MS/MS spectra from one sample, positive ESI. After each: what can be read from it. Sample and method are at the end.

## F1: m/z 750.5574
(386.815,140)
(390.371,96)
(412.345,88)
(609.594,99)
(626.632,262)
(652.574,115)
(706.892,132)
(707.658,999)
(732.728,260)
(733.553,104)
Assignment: Unassigned. RT = 85.6 min

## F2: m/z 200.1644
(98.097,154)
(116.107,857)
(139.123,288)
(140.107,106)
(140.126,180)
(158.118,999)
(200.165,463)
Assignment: Ion C11H22NO2+, likely [M+H]+ of C11H21NO2; structure open. (p = 0.74). RT = 88.8 min.
Annotated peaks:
  m/z 98.097 C6H12N+
  m/z 116.107 C6H14NO+ (C5H8O lost)
  m/z 140.107 C8H14NO+ (C3H8O lost)
  m/z 158.118 C8H16NO2+ (C3H6 lost)
  m/z 200.165 precursor

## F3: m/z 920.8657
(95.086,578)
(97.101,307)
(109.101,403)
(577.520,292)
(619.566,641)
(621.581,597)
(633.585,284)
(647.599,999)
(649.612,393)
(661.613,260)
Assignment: triacylglycerol; TG 55:1; C58H110O6; [M+NH4]+. RT = 72.6 min.
Annotated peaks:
  m/z 95.086 C7H11+
  m/z 97.101 C7H13+
  m/z 109.101 C8H13+
  m/z 577.520 C37H69O4+
  m/z 619.566 C40H75O4+
  m/z 621.581 C40H77O4+
  m/z 633.585 C41H77O4+
  m/z 647.599 C42H79O4+
  m/z 649.612 C42H81O4+
  m/z 661.613 C43H81O4+

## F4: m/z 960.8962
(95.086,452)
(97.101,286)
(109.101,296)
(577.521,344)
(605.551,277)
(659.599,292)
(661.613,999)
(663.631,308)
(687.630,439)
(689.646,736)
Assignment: [M+NH4]+ of TG 58:2, C61H114O6 (rule-based lipid annotation). Only the total of carbons and double bonds is known. RT = 73.3 min.
Annotated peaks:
  m/z 95.086 C7H11+
  m/z 97.101 C7H13+
  m/z 109.101 C8H13+
  m/z 577.521 C37H69O4+
  m/z 605.551 C39H73O4+
  m/z 659.599 C43H79O4+
  m/z 661.613 C43H81O4+
  m/z 663.631 C43H83O4+
  m/z 687.630 C45H83O4+
  m/z 689.646 C45H85O4+

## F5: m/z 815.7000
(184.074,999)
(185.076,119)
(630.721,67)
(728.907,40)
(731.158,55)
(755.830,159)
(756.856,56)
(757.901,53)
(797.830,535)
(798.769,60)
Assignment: Fragments are those of a sphingomyelin. Mass fits SM 42:1;O2, C47H95N2O6P, as [M+H]+. RT = 83.9 min.
Annotated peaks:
  m/z 184.074 C5H15NO4P+

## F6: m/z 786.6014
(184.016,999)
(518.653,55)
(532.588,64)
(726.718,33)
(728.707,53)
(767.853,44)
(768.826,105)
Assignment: Ion formula C44H85NO8P+; adduct and structure open. Likely class: Glycerophospholipids. (p = 0.92). RT = 74.5 min.
Annotated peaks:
  m/z 184.016 C7H7NO3P+

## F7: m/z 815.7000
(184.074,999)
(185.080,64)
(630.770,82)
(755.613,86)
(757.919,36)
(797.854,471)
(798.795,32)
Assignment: sphingomyelin; SM 42:1;O2; C47H95N2O6P; [M+H]+. RT = 77.5 min.
Annotated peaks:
  m/z 184.074 C5H15NO4P+

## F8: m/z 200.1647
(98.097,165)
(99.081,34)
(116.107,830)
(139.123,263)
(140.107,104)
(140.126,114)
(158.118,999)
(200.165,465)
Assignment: Ion C11H22NO2+, likely [M+H]+ of C11H21NO2; structure open. (p = 0.74). RT = 74.6 min.
Annotated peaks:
  m/z 98.097 C6H12N+
  m/z 116.107 C6H14NO+ (C5H8O lost)
  m/z 140.107 C8H14NO+ (C3H8O lost)
  m/z 158.118 C8H16NO2+ (C3H6 lost)
  m/z 200.165 precursor

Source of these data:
Sample origin: Homo sapiens
Mass spectrometer: LTQ Orbitrap Velos
Preparation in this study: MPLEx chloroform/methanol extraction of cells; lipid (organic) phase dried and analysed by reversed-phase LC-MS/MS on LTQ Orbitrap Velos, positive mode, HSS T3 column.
Sample: time: 48 h; treatment: icMERS-CoV infection; method: lipidomics, positive mode, LC-MS/MS, LTQ Orbitrap Velos; material: primary human airway epithelial cells; extract: MPLEx chloroform/methanol, lipid phase
Dataset: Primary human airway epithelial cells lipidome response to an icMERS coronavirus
Keywords: omics, lipidomics, MERS-CoV, CoronaMassKB
